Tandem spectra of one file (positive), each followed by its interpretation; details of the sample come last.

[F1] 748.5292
* 57.0341(78) "C3H5O+"
* 67.0548(190) "C5H7+"
* 79.0546(97) "C6H7+"
* 81.0700(113) "C6H9+"
* 83.0854(65) "C6H11+"
* 86.0967(82) "C5H12N+"
* 91.0544(214) "C7H7+"
* 91.9284(76)
* 93.0699(88) "C7H9+"
* 95.0856(218) "C7H11+"
* 105.0699(73) "C8H9+"
* 107.0852(70) "C8H11+"
* 109.1012(80) "C8H13+"
* 119.0853(69) "C9H11+"
* 133.1015(73) "C10H13+"
* 184.0733(1000) "C5H15NO4P+"
* 185.0771(61)
* 361.2742(251) "C23H37O3+"
The ion is C43H75NO7P+. Estimated probability 0.99. It comes off at 463 s.

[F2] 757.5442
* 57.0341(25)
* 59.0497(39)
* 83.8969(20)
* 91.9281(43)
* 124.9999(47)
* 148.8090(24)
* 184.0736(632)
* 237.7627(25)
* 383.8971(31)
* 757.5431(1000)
No confident match or formula. It comes off at 464 s.

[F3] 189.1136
* 66.0343(55) "C4H4N+"
* 67.0293(138) "C3H3N2+"
* 80.0498(61) "C5H6N+"
* 87.0189(176)
* 87.9773(91)
* 91.9273(57)
* 104.0082(205)
* 104.0454(99)
* 107.0603(440) "C6H7N2+ (C4H6N2 lost)"
* 121.9734(56)
* 124.0872(85) "C6H10N3+ (C4H3N lost)"
* 130.0247(420)
* 147.0667(96) "C7H7N4+ (C3H6 lost)"
* 148.0867(572) "C8H10N3+ (C2H3N lost)"
* 149.0233(66)
* 149.0820(82) "C7H9N4+ (C3H4 lost)"
* 172.0873(80) "C10H10N3+ (NH3 lost)"
* 189.1137(1000) "C10H13N4+ precursor"
The ion is C10H13N4+. Estimated probability 0.99. It comes off at 472 s.

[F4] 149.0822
* 67.0294(1000) "C3H3N2+ (C4H6N2 lost)"
* 107.0603(86) "C6H7N2+ (CH2N2 lost)"
* 108.0565(47) "C5H6N3+ (C2H3N lost)"
* 108.0683(188) "C6H8N2+•"
* 109.0762(89) "C6H9N2+ (CN2 lost)"
* 122.0712(44) "C6H8N3+ (HCN lost)"
* 140.0580(51)
* 149.0823(134) "C7H9N4+ precursor"
The ion is C7H9N4+. Estimated probability 1.00. It comes off at 466 s.

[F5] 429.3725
* 57.0705(123) "C4H9+"
* 71.0858(117) "C5H11+"
* 85.1014(31)
* 95.0857(80) "C7H11+"
* 149.0963(107) "C10H13O+"
* 163.1120(215) "C11H15O+"
* 165.0912(1000) "C10H13O2+"
* 175.1123(56) "C12H15O+"
* 177.0911(91) "C11H13O2+"
* 191.1070(98) "C12H15O2+"
* 205.1220(112) "C13H17O2+"
* 219.1381(81) "C14H19O2+"
* 429.3722(293) "C29H49O2+ precursor"
The ion is C29H49O2+. Estimated probability 0.99. It comes off at 462 s.

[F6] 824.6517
* 86.0965(166) "C5H12N+"
* 104.1070(116) "C5H14NO+"
* 146.9821(30)
* 184.0736(1000) "C5H15NO4P+"
* 185.0774(33)
* 305.9786(193)
Likely formula C48H90NO7P ([M+H]+, ion C48H91NO7P+). Likely class: Glycerophospholipids. Estimated probability 0.91. It comes off at 449 s.

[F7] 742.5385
* 57.0704(122) "C4H9+"
* 67.0547(373) "C5H7+"
* 69.0703(225) "C5H9+"
* 71.0858(98) "C5H11+"
* 79.0544(135) "C6H7+"
* 81.0702(842) "C6H9+"
* 83.0858(353) "C6H11+"
* 93.0699(291) "C7H9+"
* 95.0857(731) "C7H11+"
* 97.1013(228) "C7H13+"
* 109.1014(263) "C8H13+"
* 121.1016(223) "C9H13+"
* 123.1166(110) "C9H15+"
* 135.1170(97) "C10H15+"
* 184.0734(621) "C5H15NO4P+"
* 600.5109(94) "C35H71NO4P+"
* 601.5201(1000) "C39H69O4+"
* 602.5207(116)
The ion is C41H77NO8P+. Estimated probability 1.00. It comes off at 475 s.

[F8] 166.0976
* 83.0606(64) "C4H7N2+ (C4H5NO lost)"
* 84.0445(54) "C4H6NO+ (C4H6N2 lost)"
* 84.9598(34)
* 107.0604(46) "C6H7N2+ (C2H5NO lost)"
* 124.0871(1000) "C6H10N3+ (C2H2O lost)"
* 125.0711(83) "C6H9N2O+ (C2H3N lost)"
* 125.0822(97)
* 125.0906(32)
* 148.0869(66) "C8H10N3+ (H2O lost)"
* 166.0976(290) "C8H12N3O+ precursor"
Likely formula C8H11N3O ([M+H]+, ion C8H12N3O+). Estimated probability 0.89. It comes off at 450 s.
Chance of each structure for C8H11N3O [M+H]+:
  9% N-(2,5-dimethylpyrimidin-4-yl)acetamide, CC(=O)Nc1nc(C)ncc1C (in silico)
  4% CC(=O)Nc1cnc(C)nc1C (in silico)
  4% CC(=O)Nc1nc(C)cnc1C (in silico)
  83% something else

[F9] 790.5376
* 55.0547(34)
* 67.0546(83) "C5H7+"
* 69.0704(37)
* 79.0546(91) "C6H7+"
* 81.0702(119) "C6H9+"
* 86.0966(83) "C5H12N+"
* 91.0543(83) "C7H7+"
* 93.0698(47) "C7H9+"
* 95.0857(79) "C7H11+"
* 107.0858(39)
* 121.1015(46) "C9H13+"
* 131.0855(95) "C10H11+"
* 184.0734(1000) "C5H15NO4P+"
* 185.0771(121)
* 649.5201(201) "C43H69O4+"
* 650.5223(30)
The ion is C45H77NO8P+. Estimated probability 1.00. It comes off at 468 s.

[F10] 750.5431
* 57.0703(557) "C4H9+"
* 67.0547(859) "C5H7+"
* 69.0702(519) "C5H9+"
* 71.0860(416) "C5H11+"
* 79.0545(700) "C6H7+"
* 81.0702(781) "C6H9+"
* 91.0543(855) "C7H7+"
* 93.0699(675) "C7H9+"
* 95.0856(852) "C7H11+"
* 105.0701(439) "C8H9+"
* 107.0857(481) "C8H11+"
* 119.0855(535) "C9H11+"
* 121.1014(373) "C9H13+"
* 133.1012(451) "C10H13+"
* 184.0739(677) "C5H15NO4P+"
* 361.2737(1000) "C23H37O3+"
* 387.2889(639) "C25H39O3+"
* 390.2781(732)
The ion is C43H77NO7P+. Estimated probability 0.96. It comes off at 475 s.

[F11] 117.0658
* 57.0452(104) "C2H5N2+ (C2H4O2 lost)"
* 58.0292(54) "C2H4NO+ (C2H5NO lost)"
* 58.0655(118) "C3H8N+ (CHNO2 lost)"
* 59.0734(130)
* 60.0448(237) "C2H6NO+ (C2H3NO lost)"
* 70.0655(65)
* 72.0811(134)
* 75.0555(702) "C2H7N2O+ (C2H2O lost)"
* 76.0395(49) "C2H6NO2+ (C2H3N lost)"
* 100.0393(1000) "C4H6NO2+ (NH3 lost)"
* 100.1121(72)
Likely formula C4H8N2O2 ([M+H]+, ion C4H9N2O2+). Estimated probability 0.87. It comes off at 470 s.
Chance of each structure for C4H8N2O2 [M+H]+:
  13% N-acetyl-2-aminoacetamide, CC(=O)NC(=O)CN
  87% something else

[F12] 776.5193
* 57.0704(68) "C4H9+"
* 67.0547(40) "C5H7+"
* 81.0702(42) "C6H9+"
* 86.0965(598) "C5H12N+"
* 91.0577(63)
* 91.9270(42)
* 95.0855(38)
* 105.0698(38)
* 119.0853(48) "C9H11+"
* 124.9999(50)
* 146.9818(575) "C2H5NaO4P+"
* 184.0734(1000)
* 185.0771(47)
* 299.0628(64)
* 355.0692(39)
* 359.0316(38)
* 587.7987(37)
* 593.4539(137)
The ion is C42H76NNaO8P+. Estimated probability 0.99. It comes off at 468 s.

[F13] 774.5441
* 67.0546(259) "C5H7+"
* 79.0545(121) "C6H7+"
* 81.0701(166) "C6H9+"
* 86.0967(112) "C5H12N+"
* 91.0544(119) "C7H7+"
* 93.0701(160) "C7H9+"
* 95.0858(189) "C7H11+"
* 105.0701(49) "C8H9+"
* 107.0857(60) "C8H11+"
* 117.0696(53) "C9H9+"
* 119.0858(48) "C9H11+"
* 120.9662(66)
* 131.0857(58) "C10H11+"
* 184.0735(1000) "C5H15NO4P+"
* 292.2997(55) "C20H38N+"
* 385.2740(499) "C25H37O3+"
* 386.2766(107)
* 390.2766(178) "C20H41NO4P+"
The ion is C45H77NO7P+. Estimated probability 0.94. It comes off at 477 s.

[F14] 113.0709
* 54.0344(103) "C3H4N+ (C2H5NO lost)"
* 70.0655(33)
* 71.0607(123) "C3H7N2+ (C2H2O lost)"
* 83.0605(1000) "C4H7N2+ (CH2O lost)"
* 89.0020(30)
* 95.0604(31)
* 98.0073(32)
* 113.0711(49) "C5H9N2O+ precursor"
The ion is C5H9N2O+. Estimated probability 1.00. It comes off at 457 s.

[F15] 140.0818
* 57.0452(69) "C2H5N2+ (C4H5NO lost)"
* 58.0292(183) "C2H4NO+ (C4H6N2 lost)"
* 71.0607(32)
* 74.0968(32)
* 98.0714(1000) "C4H8N3+ (C2H2O lost)"
* 99.0554(408) "C4H7N2O+ (C2H3N lost)"
* 122.0714(568) "C6H8N3+ (H2O lost)"
* 140.0819(778) "C6H10N3O+ precursor"
The ion is C6H10N3O+. Estimated probability 1.00. It comes off at 461 s.

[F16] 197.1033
* 91.9278(44)
* 96.0556(168) "C4H6N3+"
* 110.0714(63) "C5H8N3+ (C3H5NO2 lost)"
* 113.0822(726) "C4H9N4+ (C4H4O2 lost)"
* 113.9638(31)
* 115.9643(66)
* 133.9744(35)
* 137.0822(476) "C6H9N4+ (C2H4O2 lost)"
* 138.0657(59) "C6H8N3O+ (C2H5NO lost)"
* 140.0705(48) "C7H10NO2+ (CH3N3 lost)"
* 150.0553(179)
* 155.0929(1000) "C6H11N4O+ (C2H2O lost)"
* 156.0965(30)
* 178.0501(227)
* 179.0537(32)
* 179.0931(592) "C8H11N4O+ (H2O lost)"
* 197.1031(351) "C8H13N4O2+ precursor"
Likely formula C8H12N4O2 ([M+H]+, ion C8H13N4O2+). Estimated probability 0.96. It comes off at 463 s.

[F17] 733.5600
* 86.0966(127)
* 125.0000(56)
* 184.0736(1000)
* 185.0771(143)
Unknown. It comes off at 479 s.

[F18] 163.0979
* 54.0344(645) "C3H4N+"
* 81.0449(543) "C4H5N2+ (C4H6N2 lost)"
* 82.0528(544)
* 95.0603(101) "C5H7N2+ (C3H4N2 lost)"
* 98.0712(83) "C4H8N3+ (C4H3N lost)"
* 113.9639(33)
* 119.0101(42)
* 121.0639(228) "C6H7N3+•"
* 122.0715(982) "C6H8N3+ (C2H3N lost)"
* 123.0794(406) "C6H9N3+•"
* 136.0871(161) "C7H10N3+ (HCN lost)"
* 140.0819(346)
* 163.0978(1000) "C8H11N4+ precursor"
The ion is C8H11N4+. Estimated probability 1.00. It comes off at 456 s.

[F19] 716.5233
* 57.0703(299) "C4H9+"
* 67.0547(303) "C5H7+"
* 69.0702(141) "C5H9+"
* 71.0859(219) "C5H11+"
* 79.0544(56) "C6H7+"
* 81.0701(510) "C6H9+"
* 83.0857(222) "C6H11+"
* 85.1012(164) "C6H13+"
* 86.0964(137) "C5H12N+"
* 93.0701(83) "C7H9+"
* 95.0856(532) "C7H11+"
* 107.0855(54) "C8H11+"
* 109.1013(235) "C8H13+"
* 123.1166(153) "C9H15+"
* 133.1008(66) "C10H13+"
* 184.0732(1000) "C5H15NO4P+"
* 575.5038(867) "C37H67O4+"
* 576.5063(79)
The ion is C39H75NO8P+. Likely class: Glycerophospholipids. Estimated probability 1.00. It comes off at 471 s.

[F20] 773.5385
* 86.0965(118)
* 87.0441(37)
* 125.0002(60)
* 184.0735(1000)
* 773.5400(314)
Unknown. It comes off at 446 s.

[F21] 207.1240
* 83.0605(232) "C4H7N2+"
* 84.0446(33)
* 115.9641(292)
* 122.0717(135) "C6H8N3+ (C4H7NO lost)"
* 124.0871(299) "C6H10N3+ (C4H5NO lost)"
* 133.9747(159)
* 148.0869(313) "C8H10N3+ (C2H5NO lost)"
* 150.0665(42) "C7H8N3O+ (C3H7N lost)"
* 161.0819(48) "C8H9N4+ (C2H6O lost)"
* 163.0974(44) "C8H11N4+ (C2H4O lost)"
* 164.0931(31)
* 165.1136(1000) "C8H13N4+ (C2H2O lost)"
* 166.0498(613)
* 166.0972(323) "C8H12N3O+ (C2H3N lost)"
* 184.0018(44)
* 207.1244(297) "C10H15N4O+ precursor"
The ion is C10H15N4O+. Estimated probability 0.95. It comes off at 473 s.

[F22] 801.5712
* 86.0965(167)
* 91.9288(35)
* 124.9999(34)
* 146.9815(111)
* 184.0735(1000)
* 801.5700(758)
Unknown. It comes off at 462 s.

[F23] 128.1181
* 58.0656(39)
* 59.0609(93) "C2H7N2+ (C4H7N lost)"
* 70.0655(447) "C4H8N+ (C2H6N2 lost)"
* 83.0607(35)
* 85.0762(268) "C4H9N2+ (C2H5N lost)"
* 86.0603(47)
* 87.0554(31)
* 111.0918(1000) "C6H11N2+ (NH3 lost)"
* 112.0950(41)
* 128.1183(107) "C6H14N3+ precursor"
The ion is C6H14N3+. Estimated probability 1.00. It comes off at 458 s.

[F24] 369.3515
* 81.0700(512) "C6H9+"
* 83.0858(297) "C6H11+"
* 95.0856(509) "C7H11+"
* 105.0704(148) "C8H9+"
* 107.0856(284) "C8H11+"
* 109.1012(502) "C8H13+"
* 121.1017(124) "C9H13+"
* 123.1167(116) "C9H15+"
* 133.1014(260) "C10H13+"
* 135.1167(583) "C10H15+"
* 147.1171(1000) "C11H15+"
* 149.1327(140) "C11H17+"
* 161.1325(622) "C12H17+"
* 175.1481(349) "C13H19+"
* 189.1645(110) "C14H21+"
* 215.1807(135)
* 243.2117(111) "C18H27+"
* 369.3515(925) "C27H45+ precursor"
The ion is C27H45+. Estimated probability 1.00. It comes off at 460 s.

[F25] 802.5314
* 67.0547(32)
* 69.0702(62) "C5H9+"
* 81.0698(67) "C6H9+"
* 86.0965(457) "C5H12N+"
* 91.0539(49) "C7H7+"
* 91.9274(39)
* 95.0856(67) "C7H11+"
* 125.0000(105)
* 146.9818(646) "C2H5NaO4P+"
* 184.0734(1000)
* 185.0776(65)
* 619.4653(130)
The ion is C44H78NNaO8P+. Estimated probability 0.97. It comes off at 469 s.

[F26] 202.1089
* 79.0293(31)
* 91.9274(38)
* 93.0449(46) "C5H5N2+"
* 120.0557(165) "C6H6N3+ (C4H6N2 lost)"
* 134.0713(35)
* 161.0824(1000) "C8H9N4+ (C2H3N lost)"
* 179.0932(281)
* 202.1102(167) "C10H12N5+ precursor"
The ion is C10H12N5+. Estimated probability 1.00. It comes off at 460 s.

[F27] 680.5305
* 57.0705(32)
* 71.0858(30)
* 171.1382(309) "C10H19O2+"
* 199.1694(1000) "C12H23O2+"
* 200.1732(73)
* 227.2009(976) "C14H27O2+"
* 228.2042(88)
* 255.2318(288) "C16H31O2+"
Likely formula C36H70O10 ([M+NH4]+, ion C36H74NO10+). Likely class: Fatty Acyls. Estimated probability 0.99. It comes off at 450 s.
Chance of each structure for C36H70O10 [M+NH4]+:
  50% CCCCCCCCCCCC(=O)OCCOCCOCCOCCOCCOCCOCCOC(=O)CCCCCCCCC
  6% CCCCCCCCCCCCCC(=O)OCCOCCOCCOCCOCCOCCOCCOC(=O)CCCCCCC (in silico)
  44% something else

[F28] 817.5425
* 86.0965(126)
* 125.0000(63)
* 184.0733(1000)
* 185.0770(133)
No annotation. It comes off at 465 s.

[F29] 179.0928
* 68.0498(44) "C4H6N+"
* 95.0604(272) "C5H7N2+ (C3H4N2O lost)"
* 96.0556(31)
* 97.0398(33)
* 110.0713(34)
* 120.0558(63) "C6H6N3+ (C2H5NO lost)"
* 137.0823(1000) "C6H9N4+ (C2H2O lost)"
* 138.0864(32)
* 150.0550(47)
* 179.0929(165) "C8H11N4O+ precursor"
The ion is C8H11N4O+. Estimated probability 1.00. It comes off at 457 s.

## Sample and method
Species: Homo sapiens
MS platform: Q Exactive
Preparation in this study: DDA LC-MS/MS on Q Exactive; plasma (NIST SRM 1950) alone or spiked with PEG or swab extract.
Method: DDA, Q Exactive
Material: plasma (NIST SRM 1950)
Treatment: spiked with swab extract
Data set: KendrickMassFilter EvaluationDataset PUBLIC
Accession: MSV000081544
